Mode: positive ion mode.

MsmsSpectrum(id="F1", charge="1+", precursor_mz=244.1902, peak_list=[(226.179, 799, "C13H24NO2+ (H2O lost)"), (209.156, 116), (208.170, 1000, "C13H22NO+ (2 H2O lost)"), (198.186, 459), (181.158, 368, "C12H21O+ (CH5NO2 lost)"), (180.173, 995, "C12H22N+ (CH2O2 + H2O lost)"), (173.130, 151), (163.147, 441, "C12H19+ (CH7NO3 lost)"), (124.113, 106, "C8H14N+"), (121.099, 141), (114.092, 125), (111.079, 272), (107.084, 310), (97.100, 145, "C7H13+"), (97.064, 205, "C6H9O+"), (95.084, 264), (86.060, 187, "C4H8NO+"), (85.102, 122), (85.063, 177), (81.068, 421), (69.071, 169), (67.052, 243)])
The ion is C13H26NO3+. Another ion of the same compound would help confirm this. Estimated probability 0.98. Retention time: 13.2 min.

MsmsSpectrum(id="F2", charge="1+", precursor_mz=226.1792, peak_list=[(208.169, 515, "C13H22NO+ (H2O lost)"), (180.174, 1000, "C12H22N+ (CH2O2 lost)"), (176.953, 297), (173.128, 240), (163.148, 218, "C12H19+ (CH5NO2 lost)"), (147.117, 200, "C11H15+ (C2H9NO2 lost)"), (139.149, 213), (138.126, 235), (131.082, 162), (125.094, 440), (111.080, 666, "C7H11O+"), (100.076, 219, "C5H10NO+"), (97.101, 562, "C7H13+"), (95.086, 958, "C7H11+"), (93.066, 185), (83.086, 431, "C6H11+"), (81.070, 622, "C6H9+"), (79.052, 159), (72.042, 192), (71.085, 493, "C5H11+"), (55.055, 634), (55.019, 249)])
The ion is C13H24NO2+. Estimated probability 1.00. Retention time: 13.2 min.

MsmsSpectrum(id="F3", charge="1+", precursor_mz=228.1952, peak_list=[(210.182, 64), (193.155, 61), (175.147, 307, "C13H19+ (2 H2O + NH3 lost)"), (151.146, 171), (133.097, 90), (131.082, 115), (123.118, 71), (119.084, 177, "C9H11+"), (111.079, 106, "C7H11O+"), (109.100, 1000, "C8H13+"), (105.070, 63, "C8H9+"), (97.101, 186, "C7H13+"), (97.063, 169), (95.083, 579), (93.069, 104, "C7H9+"), (91.055, 78, "C7H7+"), (83.084, 198), (81.070, 400, "C6H9+"), (72.042, 66), (69.070, 75, "C5H9+"), (67.054, 326, "C5H7+"), (55.055, 359, "C4H7+")])
The ion is C13H26NO2+. Class: Fatty Acyls. Estimated probability 1.00. Retention time: 13.3 min.

MsmsSpectrum(id="F4", charge="1+", precursor_mz=404.2054, peak_list=[(147.065, 83, "C6H11O4+"), (129.054, 150, "C6H9O3+"), (121.064, 472, "C8H9O+"), (119.046, 46), (111.043, 53, "C6H7O2+"), (105.070, 1000, "C8H9+"), (69.033, 158, "C4H5O+")])
Ion C22H30NO6+, likely [M+NH4]+ of C22H26O6; structure open. Estimated probability 0.98. Retention time: 13.3 min.
Possible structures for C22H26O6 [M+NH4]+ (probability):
  0.38 Cc1ccc(C2OC3COC(c4ccc(C)cc4)OC3C(C(O)CO)O2)cc1
  0.09 Cc1ccc(C2OCC(C(O)C(O)C3COC(c4ccc(C)cc4)O3)O2)cc1
  0.04 Cc1ccccc1C1OC2COC(c3ccccc3C)OC2C(C(O)CO)O1
  0.03 Cc1ccc(C2OCC(C3OC(c4ccc(C)cc4)OC3C(O)CO)O2)cc1
  0.46 other

MsmsSpectrum(id="F5", charge="1+", precursor_mz=105.0695, peak_list=[(105.069, 1000, "precursor"), (103.055, 285), (79.054, 364, "C6H7+ (C2H2 lost)"), (77.037, 642, "C6H5+ (C2H4 lost)"), (51.023, 119, "C4H3+ (C4H6 lost)")])
The ion is C8H9+. Estimated probability 1.00. Retention time: 13.3 min.

MsmsSpectrum(id="F6", charge="1+", precursor_mz=386.3039, peak_list=[(354.201, 41), (318.943, 42), (295.186, 49), (191.142, 1000, "C13H19O+"), (135.080, 392, "C9H11O+"), (130.160, 45), (109.098, 46), (105.069, 103, "C8H9+"), (87.044, 46, "C4H7O2+"), (57.068, 56)])
The ion is C25H40NO2+. Class: Benzene and substituted derivatives. Estimated probability 0.97. Retention time: 13.6 min.

MsmsSpectrum(id="F7", charge="1+", precursor_mz=281.1362, peak_list=[(262.928, 100), (230.910, 69), (227.031, 61), (218.913, 54), (173.013, 170), (135.080, 1000, "C9H11O+"), (129.055, 117), (119.084, 97, "C9H11+"), (111.042, 213), (107.083, 443), (105.069, 152, "C8H9+"), (87.044, 204, "C4H7O2+"), (85.028, 279, "C4H5O2+"), (83.048, 179, "C5H7O+"), (81.033, 72, "C5H5O+"), (73.066, 68), (73.028, 95, "C3H5O2+"), (71.048, 259, "C4H7O+"), (69.033, 328, "C4H5O+"), (61.027, 225), (57.034, 577, "C3H5O+"), (55.052, 176)])
The ion is C15H21O5+. Estimated probability 1.00. Retention time: 14.4 min.
Possible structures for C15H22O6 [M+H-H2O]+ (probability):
  0.27 Cc1ccc(C2OC(CO)C(O)C(C(O)CO)O2)cc1C
  0.09 Cc1ccc(C2OCC(O)C(C(O)C(O)CO)O2)cc1C
  0.07 Cc1ccc(C2OCC(O)C(C(O)C(O)CO)O2)c(C)c1
  0.57 other

MsmsSpectrum(id="F8", charge="1+", precursor_mz=172.1689, peak_list=[(172.169, 1000, "precursor"), (168.039, 25), (155.000, 30), (144.088, 25), (114.985, 104), (109.098, 54), (107.046, 40), (102.090, 138), (88.075, 373, "C4H10NO+ (C6H12 lost)"), (84.957, 44), (67.052, 31), (57.070, 188, "C4H9+"), (56.049, 124, "C3H6N+")])
Ion C10H22NO+, likely [M+H]+ of C10H21NO; structure open. Estimated probability 0.97. Retention time: 14.4 min.
Possible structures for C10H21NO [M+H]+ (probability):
  0.16 Decanamide, CCCCCCCCCC(N)=O
  0.84 other

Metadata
Organism or sample type: Mus musculus
MS platform: 6545 Q-TOF LC/MS
This injection: extract: chloroform-methanol-water (1:3:1); treatment: untreated; health: healthy; material: bronchoalveolar lavage fluid; latitude and longitude as deposited: 40.00 N, 83.02 W
Study: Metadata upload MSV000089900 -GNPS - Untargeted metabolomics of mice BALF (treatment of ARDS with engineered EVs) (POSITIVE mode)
Tags: BALF, Mouse, ARDS, Extracellular vesicles
Accession: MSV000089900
